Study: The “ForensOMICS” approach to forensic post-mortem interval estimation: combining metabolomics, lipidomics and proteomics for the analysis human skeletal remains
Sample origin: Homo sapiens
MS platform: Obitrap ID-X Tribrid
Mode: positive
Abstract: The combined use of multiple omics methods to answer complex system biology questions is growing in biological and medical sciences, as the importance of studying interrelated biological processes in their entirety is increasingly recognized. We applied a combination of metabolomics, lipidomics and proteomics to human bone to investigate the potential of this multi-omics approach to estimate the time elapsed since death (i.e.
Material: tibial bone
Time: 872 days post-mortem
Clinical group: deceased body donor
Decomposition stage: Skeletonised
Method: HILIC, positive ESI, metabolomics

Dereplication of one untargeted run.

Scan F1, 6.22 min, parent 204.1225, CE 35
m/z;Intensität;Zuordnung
85.0279;100;C4H5O2+
204.1222;17;precursor
60.0804;11;C3H10N+
126.1271;11;C8H16N+ loss of CH2O4
144.1376;10;
109.1006;6;C8H13+ loss of CH5NO4
67.0538;6;C5H7+
145.0489;5;C6H9O4+ loss of C3H9N
186.1480;4;
88.0389;4;C3H6NO2+
Result: The ion is C9H18NO4+. Class: Carboxylic acids and derivatives.

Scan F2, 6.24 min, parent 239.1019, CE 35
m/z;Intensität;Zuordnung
89.0592;100;C4H9O2+
98.0596;96;C5H8NO+
126.0543;24;C6H8NO2+
70.0648;19;C4H8N+
Result: The ion is C11H15N2O4+. Class: Carboxylic acids and derivatives.
Structure candidates for C11H14N2O4 [M+H]+, most likely first: 2-[[2-(2-oxopyrrolidin-1-yl)acetyl]amino]pent-4-ynoic acid, C#CCC(NC(=O)CN1CCCC1=O)C(=O)O: 37%; C#CCN(CC(=O)O)C(=O)CN1CCCC1=O: 13%; Dietziamide C, CC1NC(=O)C(CC2=C(O)C(C)NC2=O)=C1O: 3%; not listed: 47%

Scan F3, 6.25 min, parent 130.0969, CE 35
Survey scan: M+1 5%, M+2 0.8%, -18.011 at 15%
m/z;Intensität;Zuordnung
70.0647;100;C4H8N+ loss of CH4N2O
71.0487;12;C4H7O+ loss of CH5N3
88.1116;8;
130.0968;6;precursor
60.0552;5;
112.0863;5;C5H10N3+ loss of H2O
Result: Ion C5H12N3O+, likely [M+H]+ of C5H11N3O; structure open.
Structure candidates for C5H11N3O [M+H]+, most likely first: 4-guanidinobutanal, N=C(N)NCCCC=O: 30%; 2-hydroxypyrrolidine-1-carboximidamide, N=C(N)N1CCCC1O: 15%; not listed: 55%

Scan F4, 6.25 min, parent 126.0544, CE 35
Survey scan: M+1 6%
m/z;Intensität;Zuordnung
126.0544;100;precursor
53.0383;8;C4H5+ loss of C2H3NO2
81.0330;7;C5H5O+ loss of CH3NO
71.0124;7;C3H3O2+ loss of C3H5N
56.0491;7;C3H6N+ loss of C3H2O2
108.0438;6;C6H6NO+ loss of H2O
80.0491;4;C5H6N+ loss of CH2O2
55.0539;3;C4H7+ loss of C2HNO2
68.9968;3;C3HO2+ loss of C3H7N
54.0336;2;C3H4N+ loss of C3H4O2
Result: The ion is C6H8NO2+. May be an in-source fragment.

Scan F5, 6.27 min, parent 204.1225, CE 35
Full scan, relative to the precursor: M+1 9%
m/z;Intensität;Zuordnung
85.0279;100;C4H5O2+ acylcarnitine marker
204.1222;15;precursor
60.0804;11;C3H10N+ protonated trimethylamine
145.0488;6;C6H9O4+ loss of C3H9N
144.1013;3;C7H14NO2+ loss of C2H4O2
Result: Acetylcarnitine, C9H17NO4, [M+H]+, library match (level 2). SMILES CC(=O)OC(CC(=O)[O-])C[N+](C)(C)C In shorthand, CAR 2:0. Class: Lipids and lipid-like molecules > Fatty Acyls.

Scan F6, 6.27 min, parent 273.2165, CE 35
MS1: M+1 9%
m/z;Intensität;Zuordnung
86.0960;100;C5H12N+
273.2163;61;precursor
238.1791;9;C14H24NO2+ loss of H2O + NH3
237.1953;9;C14H25N2O+ loss of 2 H2O
255.2062;8;C14H27N2O2+ loss of H2O
69.0696;7;C5H9+
97.1007;6;C7H13+
166.0045;6;
170.1166;6;C9H16NO2+
255.1467;5;
Result: Ion C14H29N2O3+, likely [M+H]+ of C14H28N2O3; structure open. Class: Fatty Acyls.
Structure candidates for C14H28N2O3 [M+H]+, most likely first: NCCCCCNC(=O)CCCCCCCC(=O)O (in silico): 20%; not listed: 80%

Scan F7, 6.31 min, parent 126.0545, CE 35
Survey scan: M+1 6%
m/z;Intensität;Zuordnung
126.0544;100;precursor
53.0383;10;C4H5+ loss of C2H3NO2
81.0331;6;C5H5O+ loss of CH3NO
56.0492;6;C3H6N+ loss of C3H2O2
71.0124;6;C3H3O2+ loss of C3H5N
54.0335;4;C3H4N+ loss of C3H4O2
84.9593;3;
108.0438;3;C6H6NO+ loss of H2O
70.0648;3;C4H8N+ loss of C2O2
68.9967;3;C3HO2+ loss of C3H7N
Result: Ion C6H8NO2+, likely [M+H]+ of C6H7NO2; structure open.
Structure candidates for C6H7NO2 [M+H]+, most likely first: 2-methyl-4H-1,4-oxazepin-5-one, CC1=CNC(=O)C=CO1: 6%; Cc1occc(=O)c1N (in silico): 4%; Cc1c(N)occc1=O (in silico): 3%; not listed: 87%

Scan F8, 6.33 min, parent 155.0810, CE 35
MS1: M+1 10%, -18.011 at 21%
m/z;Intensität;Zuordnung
95.0599;100;C5H7N2+ loss of C2H4O2
137.0703;47;C7H9N2O+ loss of H2O
109.0754;10;C6H9N2+ loss of CH2O2
155.0808;10;precursor
68.0491;7;C4H6N+ loss of C3H5NO2
96.0437;2;
Result: Ion C7H11N2O2+, likely [M+H]+ of C7H10N2O2; structure open.
Structure candidates for C7H10N2O2 [M+H]+, most likely first: 3-(1-methylimidazol-4-yl)propanoic acid, Cn1cnc(CCC(=O)O)c1: 23%; not listed: 77%

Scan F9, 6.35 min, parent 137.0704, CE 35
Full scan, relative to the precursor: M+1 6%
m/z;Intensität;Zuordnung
95.0599;100;C5H7N2+ loss of C2H2O
137.0704;28;precursor
68.0491;11;C4H6N+ loss of C3H3NO
109.0756;9;C6H9N2+ loss of CO
54.0336;3;
52.9097;3;
68.0832;2;
Result: The ion is C7H9N2O+.

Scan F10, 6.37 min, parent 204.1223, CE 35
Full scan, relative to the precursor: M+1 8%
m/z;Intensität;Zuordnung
85.0280;100;C4H5O2+ acylcarnitine marker
204.1223;13;precursor
60.0804;11;C3H10N+ protonated trimethylamine
145.0489;6;C6H9O4+ loss of C3H9N
144.1013;4;C7H14NO2+ loss of C2H4O2
Result: Neutral formula C9H17NO4 ([M+H]+); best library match Acetylcarnitine, SMILES CC(=O)OC(CC(=O)[O-])C[N+](C)(C)C. In shorthand, CAR 2:0. (Lipids and lipid-like molecules > Fatty Acyls)

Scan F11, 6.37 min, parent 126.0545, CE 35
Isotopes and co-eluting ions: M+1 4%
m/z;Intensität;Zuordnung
126.0544;100;precursor
71.0123;8;C3H3O2+ loss of C3H5N
53.0383;7;C4H5+ loss of C2H3NO2
81.0331;6;C5H5O+ loss of CH3NO
56.0492;6;C3H6N+ loss of C3H2O2
108.0438;5;C6H6NO+ loss of H2O
80.0490;4;C5H6N+ loss of CH2O2
55.0539;4;C4H7+ loss of C2HNO2
57.0331;3;C3H5O+ loss of C3H3NO
98.0596;3;C5H8NO+ loss of CO
Result: Ion C6H8NO2+, likely [M+H]+ of C6H7NO2; structure open.
Structure candidates for C6H7NO2 [M+H]+, most likely first: 2-methyl-4H-1,4-oxazepin-5-one, CC1=CNC(=O)C=CO1: 6%; Cc1occc(=O)c1N (in silico): 4%; Cc1c(N)occc1=O (in silico): 3%; not listed: 87%

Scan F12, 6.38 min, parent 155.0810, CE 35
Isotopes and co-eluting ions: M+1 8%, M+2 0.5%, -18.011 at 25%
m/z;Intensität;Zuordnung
95.0599;100;C5H7N2+ loss of C2H4O2
137.0704;42;C7H9N2O+ loss of H2O
109.0755;13;C6H9N2+ loss of CH2O2
155.0809;8;precursor
68.0491;6;C4H6N+ loss of C3H5NO2
Result: Ion C7H11N2O2+, likely [M+H]+ of C7H10N2O2; structure open.
Structure candidates for C7H10N2O2 [M+H]+, most likely first: 3-(1-methylimidazol-4-yl)propanoic acid, Cn1cnc(CCC(=O)O)c1: 23%; not listed: 77%

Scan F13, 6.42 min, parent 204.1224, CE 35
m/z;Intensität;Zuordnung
85.0280;100;C4H5O2+
60.0804;17;C3H10N+
204.1223;10;precursor
88.0388;9;C3H6NO2+
145.0490;8;C6H9O4+ loss of C3H9N
126.1272;6;C8H16N+ loss of CH2O4
109.1007;5;C8H13+ loss of CH5NO4
144.1373;4;
67.0540;4;
186.1487;4;
Result: The ion is C9H18NO4+. Class: Carboxylic acids and derivatives.

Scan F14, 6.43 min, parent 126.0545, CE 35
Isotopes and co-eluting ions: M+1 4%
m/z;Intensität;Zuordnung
126.0544;100;precursor
53.0382;8;C4H5+ loss of C2H3NO2
71.0123;6;C3H3O2+ loss of C3H5N
81.0330;6;C5H5O+ loss of CH3NO
56.0491;5;C3H6N+ loss of C3H2O2
108.0438;5;C6H6NO+ loss of H2O
54.0335;4;C3H4N+ loss of C3H4O2
80.0490;3;C5H6N+ loss of CH2O2
56.9645;3;
70.0647;3;C4H8N+ loss of C2O2
Result: Ion C6H8NO2+, likely [M+H]+ of C6H7NO2; structure open.
Structure candidates for C6H7NO2 [M+H]+, most likely first: 2-methyl-4H-1,4-oxazepin-5-one, CC1=CNC(=O)C=CO1: 6%; Cc1occc(=O)c1N (in silico): 4%; Cc1c(N)occc1=O (in silico): 3%; not listed: 87%

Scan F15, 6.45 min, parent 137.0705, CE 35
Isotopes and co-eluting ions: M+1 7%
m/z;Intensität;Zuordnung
95.0599;100;C5H7N2+ loss of C2H2O
137.0703;22;precursor
68.0491;11;C4H6N+ loss of C3H3NO
109.0754;8;C6H9N2+ loss of CO
54.0335;4;
100.8898;2;
Result: The ion is C7H9N2O+.

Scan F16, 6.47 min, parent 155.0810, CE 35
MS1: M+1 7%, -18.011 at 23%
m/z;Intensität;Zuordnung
95.0599;100;C5H7N2+ loss of C2H4O2
137.0704;44;C7H9N2O+ loss of H2O
109.0755;12;C6H9N2+ loss of CH2O2
155.0808;9;precursor
68.0491;7;C4H6N+ loss of C3H5NO2
Result: Ion C7H11N2O2+, likely [M+H]+ of C7H10N2O2; structure open.
Structure candidates for C7H10N2O2 [M+H]+, most likely first: 3-(1-methylimidazol-4-yl)propanoic acid, Cn1cnc(CCC(=O)O)c1: 23%; not listed: 77%

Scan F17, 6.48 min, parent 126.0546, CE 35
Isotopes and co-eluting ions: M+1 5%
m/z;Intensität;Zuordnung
126.0544;100;precursor
53.0383;9;C4H5+ loss of C2H3NO2
81.0330;7;C5H5O+ loss of CH3NO
56.0492;6;C3H6N+ loss of C3H2O2
71.0123;6;C3H3O2+ loss of C3H5N
54.0335;5;C3H4N+ loss of C3H4O2
55.0539;3;C4H7+ loss of C2HNO2
70.0648;3;C4H8N+ loss of C2O2
80.0490;3;C5H6N+ loss of CH2O2
108.0439;3;C6H6NO+ loss of H2O
Result: Ion C6H8NO2+, likely [M+H]+ of C6H7NO2; structure open.
Structure candidates for C6H7NO2 [M+H]+, most likely first: 2-methyl-4H-1,4-oxazepin-5-one, CC1=CNC(=O)C=CO1: 6%; Cc1occc(=O)c1N (in silico): 4%; Cc1c(N)occc1=O (in silico): 3%; not listed: 87%

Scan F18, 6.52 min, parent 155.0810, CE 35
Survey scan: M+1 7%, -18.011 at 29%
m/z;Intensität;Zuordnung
95.0598;100;C5H7N2+ loss of C2H4O2
137.0703;43;C7H9N2O+ loss of H2O
155.0808;11;precursor
109.0755;9;C6H9N2+ loss of CH2O2
68.0491;7;C4H6N+ loss of C3H5NO2
73.0756;3;
96.0604;2;
71.0609;2;
145.0470;2;
Result: Ion C7H11N2O2+, likely [M+H]+ of C7H10N2O2; structure open.
Structure candidates for C7H10N2O2 [M+H]+, most likely first: 3-(1-methylimidazol-4-yl)propanoic acid, Cn1cnc(CCC(=O)O)c1: 23%; not listed: 77%

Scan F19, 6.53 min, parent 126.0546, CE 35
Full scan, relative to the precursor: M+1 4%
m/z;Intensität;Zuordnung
126.0544;100;precursor
53.0383;8;C4H5+ loss of C2H3NO2
81.0331;8;C5H5O+ loss of CH3NO
71.0124;8;C3H3O2+ loss of C3H5N
56.0491;5;C3H6N+ loss of C3H2O2
57.0331;4;C3H5O+ loss of C3H3NO
55.0539;4;C4H7+ loss of C2HNO2
80.0490;4;C5H6N+ loss of CH2O2
54.0336;4;C3H4N+ loss of C3H4O2
108.0436;4;C6H6NO+ loss of H2O
Result: Ion C6H8NO2+, likely [M+H]+ of C6H7NO2; structure open.
Structure candidates for C6H7NO2 [M+H]+, most likely first: 2-methyl-4H-1,4-oxazepin-5-one, CC1=CNC(=O)C=CO1: 6%; Cc1occc(=O)c1N (in silico): 4%; Cc1c(N)occc1=O (in silico): 3%; not listed: 87%

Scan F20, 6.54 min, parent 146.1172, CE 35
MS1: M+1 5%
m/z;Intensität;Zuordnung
87.0436;100;C4H7O2+ loss of C3H9N
146.1169;55;precursor
60.0804;42;C3H10N+ loss of C4H6O2
86.0960;12;C5H12N+ loss of C2H4O2
86.0596;7;C4H8NO+ loss of C3H8O
62.9287;5;
58.0648;3;
69.0695;2;
Result: The ion is C7H16NO2+.

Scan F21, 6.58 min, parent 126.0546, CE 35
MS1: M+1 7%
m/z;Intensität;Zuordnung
126.0544;100;precursor
53.0383;10;C4H5+ loss of C2H3NO2
56.0492;6;C3H6N+ loss of C3H2O2
71.0124;6;C3H3O2+ loss of C3H5N
80.0491;5;C5H6N+ loss of CH2O2
81.0330;5;C5H5O+ loss of CH3NO
108.0439;4;C6H6NO+ loss of H2O
70.0648;4;C4H8N+ loss of C2O2
54.0335;3;C3H4N+ loss of C3H4O2
55.0540;3;C4H7+ loss of C2HNO2
Result: Ion C6H8NO2+, likely [M+H]+ of C6H7NO2; structure open.
Structure candidates for C6H7NO2 [M+H]+, most likely first: 2-methyl-4H-1,4-oxazepin-5-one, CC1=CNC(=O)C=CO1: 6%; Cc1occc(=O)c1N (in silico): 4%; Cc1c(N)occc1=O (in silico): 3%; not listed: 87%

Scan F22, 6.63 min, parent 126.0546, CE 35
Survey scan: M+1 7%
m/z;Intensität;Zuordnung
126.0544;100;precursor
53.0383;7;C4H5+ loss of C2H3NO2
71.0124;7;C3H3O2+ loss of C3H5N
81.0330;7;C5H5O+ loss of CH3NO
56.0492;5;C3H6N+ loss of C3H2O2
80.0491;5;C5H6N+ loss of CH2O2
108.0439;4;C6H6NO+ loss of H2O
54.0336;4;C3H4N+ loss of C3H4O2
70.0648;4;C4H8N+ loss of C2O2
55.0539;3;C4H7+ loss of C2HNO2
Result: Ion C6H8NO2+, likely [M+H]+ of C6H7NO2; structure open.
Structure candidates for C6H7NO2 [M+H]+, most likely first: 2-methyl-4H-1,4-oxazepin-5-one, CC1=CNC(=O)C=CO1: 6%; Cc1occc(=O)c1N (in silico): 4%; Cc1c(N)occc1=O (in silico): 3%; not listed: 87%

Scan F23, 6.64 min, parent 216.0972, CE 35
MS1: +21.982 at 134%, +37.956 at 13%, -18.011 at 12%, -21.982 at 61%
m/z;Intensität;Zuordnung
114.0544;100;C5H8NO2+
142.0492;45;C6H8NO3+ loss of C2H6N2O
68.0491;25;C4H6N+
86.0596;20;C4H8NO+
171.0758;9;C7H11N2O3+ loss of CH3NO
199.0707;7;C8H11N2O4+ loss of NH3
58.0648;5;C3H8N+
165.9835;3;
Result: Ion C8H14N3O4+, likely [M+H]+ of C8H13N3O4; structure open. Class: Carboxylic acids and derivatives.
Structure candidates for C8H13N3O4 [M+H]+, most likely first: NC(=O)CNC(=O)C1CC(O)CN1C=O (in silico): 12%; NC(=O)CNC(=O)CN1CC(O)CC1=O: 4%; not listed: 84%

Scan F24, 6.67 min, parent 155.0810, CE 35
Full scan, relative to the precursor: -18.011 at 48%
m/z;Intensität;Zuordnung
95.0599;100;C5H7N2+ loss of C2H4O2
137.0703;89;C7H9N2O+ loss of H2O
109.0756;29;C6H9N2+ loss of CH2O2
92.8581;20;
68.0490;20;C4H6N+ loss of C3H5NO2
Result: Ion C7H11N2O2+, likely [M+H]+ of C7H10N2O2; structure open.
Structure candidates for C7H10N2O2 [M+H]+, most likely first: 3-(1-methylimidazol-4-yl)propanoic acid, Cn1cnc(CCC(=O)O)c1: 23%; not listed: 77%

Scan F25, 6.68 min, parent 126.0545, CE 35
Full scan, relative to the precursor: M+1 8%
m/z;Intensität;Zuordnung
126.0544;100;precursor
53.0383;9;C4H5+ loss of C2H3NO2
71.0124;8;C3H3O2+ loss of C3H5N
81.0331;7;C5H5O+ loss of CH3NO
108.0439;6;C6H6NO+ loss of H2O
56.0491;5;C3H6N+ loss of C3H2O2
80.0491;5;C5H6N+ loss of CH2O2
84.9593;5;
109.0279;4;C6H5O2+ loss of NH3
54.0336;3;C3H4N+ loss of C3H4O2
Result: Ion C6H8NO2+, likely [M+H]+ of C6H7NO2; structure open.
Structure candidates for C6H7NO2 [M+H]+, most likely first: 2-methyl-4H-1,4-oxazepin-5-one, CC1=CNC(=O)C=CO1: 6%; Cc1occc(=O)c1N (in silico): 4%; Cc1c(N)occc1=O (in silico): 3%; not listed: 87%

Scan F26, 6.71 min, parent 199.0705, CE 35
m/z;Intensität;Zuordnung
114.0543;100;C5H8NO2+ loss of C3H3NO2
74.0960;97;
68.0491;34;C4H6N+
142.0493;25;C6H8NO3+ loss of C2H3NO
100.0751;18;C5H10NO+ loss of C3HNO3
72.0440;17;C3H6NO+
86.0596;11;C4H8NO+
83.0852;7;C6H11+
55.0539;6;C4H7+
100.8978;6;
Result: The ion is C8H11N2O4+.

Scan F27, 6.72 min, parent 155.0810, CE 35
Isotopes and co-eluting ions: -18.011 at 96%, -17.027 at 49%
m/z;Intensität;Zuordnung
137.0703;100;C7H9N2O+ loss of H2O
95.0599;69;C5H7N2+ loss of C2H4O2
109.0754;63;C6H9N2+ loss of CH2O2
155.0808;32;precursor
72.0493;21;
50.0031;18;C3N+
Result: Ion C7H11N2O2+, likely [M+H]+ of C7H10N2O2; structure open.
Structure candidates for C7H10N2O2 [M+H]+, most likely first: 3-(1H-imidazol-4-yl)-2-methylpropanoic acid, CC(Cc1c[nH]cn1)C(=O)O: 28%; 3-(1-methylpyrazol-3-yl)propanoic acid, Cn1ccc(CCC(=O)O)n1: 3%; not listed: 69%

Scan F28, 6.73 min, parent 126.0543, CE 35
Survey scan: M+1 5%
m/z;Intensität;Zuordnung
126.0544;100;precursor
53.0383;7;C4H5+ loss of C2H3NO2
81.0331;6;C5H5O+ loss of CH3NO
71.0123;6;C3H3O2+ loss of C3H5N
80.0490;6;C5H6N+ loss of CH2O2
56.0491;5;C3H6N+ loss of C3H2O2
56.9645;4;
109.0277;4;C6H5O2+ loss of NH3
54.0335;4;C3H4N+ loss of C3H4O2
84.9592;3;
Result: Ion C6H8NO2+, likely [M+H]+ of C6H7NO2; structure open.
Structure candidates for C6H7NO2 [M+H]+, most likely first: 2-methyl-4H-1,4-oxazepin-5-one, CC1=CNC(=O)C=CO1: 5%; 5-hydroxy-2-methyl-3H-pyridin-4-one, CC1=NC=C(O)C(=O)C1: 4%; 5-hydroxy-6-methyl-3H-pyridin-4-one, CC1=C(O)C(=O)CC=N1: 3%; not listed: 88%

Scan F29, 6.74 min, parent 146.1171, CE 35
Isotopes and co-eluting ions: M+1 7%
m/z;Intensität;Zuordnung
87.0436;100;C4H7O2+ loss of C3H9N
146.1169;61;precursor
60.0804;47;C3H10N+ loss of C4H6O2
58.0648;3;
86.0596;3;
Result: The ion is C7H16NO2+.

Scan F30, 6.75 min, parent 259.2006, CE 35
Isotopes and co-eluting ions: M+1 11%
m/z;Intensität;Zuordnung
72.0804;100;C4H10N+
259.2005;78;precursor
242.1740;67;C13H24NO3+ loss of NH3
223.1796;21;C13H23N2O+ loss of 2 H2O
55.0539;15;C4H7+
224.1634;14;C13H22NO2+ loss of H2O + NH3
97.1007;14;C7H13+
241.1902;14;C13H25N2O2+ loss of H2O
170.1171;11;C9H16NO2+ loss of C4H11NO
116.8451;7;
Result: Ion C13H27N2O3+, likely [M+H]+ of C13H26N2O3; structure open. Class: Fatty Acyls.
Structure candidates for C13H26N2O3 [M+H]+, most likely first: NCCCCNC(=O)CCCCCCCC(=O)O (in silico): 19%; not listed: 81%

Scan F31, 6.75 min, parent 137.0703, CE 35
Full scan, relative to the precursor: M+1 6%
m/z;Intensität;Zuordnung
137.0703;100;precursor
81.0443;15;C4H5N2+ loss of C3H4O
109.0391;11;C5H5N2O+ loss of C2H4
109.0754;8;C6H9N2+ loss of CO
119.0597;6;C7H7N2+ loss of H2O
69.0445;4;C3H5N2+ loss of C4H4O
96.0438;3;C5H6NO+ loss of C2H3N
54.0335;3;C3H4N+ loss of C4H5NO
92.0491;2;C6H6N+ loss of CH3NO
110.0597;2;C6H8NO+ loss of HCN
Result: The ion is C7H9N2O+.

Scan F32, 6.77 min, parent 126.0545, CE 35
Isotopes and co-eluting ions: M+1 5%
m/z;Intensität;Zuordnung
126.0544;100;precursor
53.0383;9;C4H5+ loss of C2H3NO2
71.0124;6;C3H3O2+ loss of C3H5N
56.0492;6;C3H6N+ loss of C3H2O2
81.0331;6;C5H5O+ loss of CH3NO
54.0336;4;C3H4N+ loss of C3H4O2
70.0648;4;C4H8N+ loss of C2O2
108.0439;3;C6H6NO+ loss of H2O
55.0173;3;C3H3O+ loss of C3H5NO
84.9592;3;
Result: Ion C6H8NO2+, likely [M+H]+ of C6H7NO2; structure open.
Structure candidates for C6H7NO2 [M+H]+, most likely first: 2-methyl-4H-1,4-oxazepin-5-one, CC1=CNC(=O)C=CO1: 6%; Cc1occc(=O)c1N (in silico): 4%; Cc1c(N)occc1=O (in silico): 3%; not listed: 87%

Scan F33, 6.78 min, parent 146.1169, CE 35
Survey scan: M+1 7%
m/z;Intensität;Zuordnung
87.0436;100;C4H7O2+ loss of C3H9N
146.1169;51;precursor
60.0804;44;C3H10N+ loss of C4H6O2
86.0595;8;C4H8NO+ loss of C3H8O
62.9287;3;
57.0697;2;
122.9688;2;
100.1117;2;
121.9655;2;
118.9667;2;
Result: The ion is C7H16NO2+.

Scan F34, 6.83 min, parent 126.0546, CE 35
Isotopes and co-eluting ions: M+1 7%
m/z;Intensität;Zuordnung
126.0544;100;precursor
53.0383;8;C4H5+ loss of C2H3NO2
56.0491;7;C3H6N+ loss of C3H2O2
71.0124;6;C3H3O2+ loss of C3H5N
108.0439;6;C6H6NO+ loss of H2O
81.0331;6;C5H5O+ loss of CH3NO
70.0647;5;C4H8N+ loss of C2O2
80.0490;5;C5H6N+ loss of CH2O2
54.0335;4;C3H4N+ loss of C3H4O2
84.9592;4;
Result: Ion C6H8NO2+, likely [M+H]+ of C6H7NO2; structure open.
Structure candidates for C6H7NO2 [M+H]+, most likely first: 2-methyl-4H-1,4-oxazepin-5-one, CC1=CNC(=O)C=CO1: 5%; Cc1c[nH]c(=O)cc1O: 4%; 4-hydroxy-3-methyl-1H-pyridin-2-one, Cc1c(O)cc[nH]c1=O: 3%; not listed: 88%

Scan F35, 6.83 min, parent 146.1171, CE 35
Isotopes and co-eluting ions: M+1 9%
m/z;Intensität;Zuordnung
87.0436;100;C4H7O2+ loss of C3H9N
146.1169;85;precursor
60.0804;48;C3H10N+ loss of C4H6O2
87.0630;24;
86.0596;15;C4H8NO+ loss of C3H8O
100.1116;13;C6H14N+ loss of CH2O2
62.9287;8;
58.0648;5;C3H8N+ loss of C4H8O2
128.0045;4;
Result: The ion is C7H16NO2+.

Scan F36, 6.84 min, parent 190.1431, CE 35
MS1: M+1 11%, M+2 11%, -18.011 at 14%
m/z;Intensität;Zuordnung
130.1220;100;C7H16NO+ loss of C2H4O2
112.1115;90;C7H14N+ loss of C2H6O3
95.0850;58;C7H11+ loss of C2H9NO3
172.1324;40;C9H18NO2+ loss of H2O
88.0388;25;C3H6NO2+
69.0695;22;C5H9+
67.0538;18;C5H7+
190.1431;15;precursor
56.0492;14;C3H6N+
154.1221;9;C9H16NO+ loss of 2 H2O
Result: Ion C9H20NO3+, likely [M+H]+ of C9H19NO3; structure open. Class: Carboxylic acids and derivatives.
Structure candidates for C9H19NO3 [M+H]+, most likely first: CCCCCC(O)C(N)CC(=O)O (in silico): 19%; CCCCC(O)CC(N)CC(=O)O (in silico): 3%; not listed: 78%

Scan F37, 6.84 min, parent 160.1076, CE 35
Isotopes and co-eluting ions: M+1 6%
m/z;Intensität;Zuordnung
160.1074;100;precursor
55.0539;86;C4H7+
114.1272;84;
100.0752;70;C5H10NO+ loss of CH4N2O
101.0592;58;C5H9O2+ loss of CH5N3
56.0492;17;C3H6N+
60.0553;15;
83.0489;13;C5H7O+ loss of CH7N3O
92.0521;11;
111.8417;10;
Result: Ion C6H14N3O2+, likely [M+H]+ of C6H13N3O2; structure open.
Structure candidates for C6H13N3O2 [M+H]+, most likely first: delta-guanidinovaleric acid, N=C(N)NCCCCC(=O)O: 31%; not listed: 69%

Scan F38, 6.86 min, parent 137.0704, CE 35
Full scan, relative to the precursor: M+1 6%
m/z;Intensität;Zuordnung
137.0703;100;precursor
109.0391;13;C5H5N2O+ loss of C2H4
81.0443;12;C4H5N2+ loss of C3H4O
119.0599;9;C7H7N2+ loss of H2O
110.0596;6;C6H8NO+ loss of HCN
95.0600;5;C5H7N2+ loss of C2H2O
109.0756;5;C6H9N2+ loss of CO
54.0335;5;C3H4N+ loss of C4H5NO
72.9438;4;
73.0241;4;
Result: The ion is C7H9N2O+.
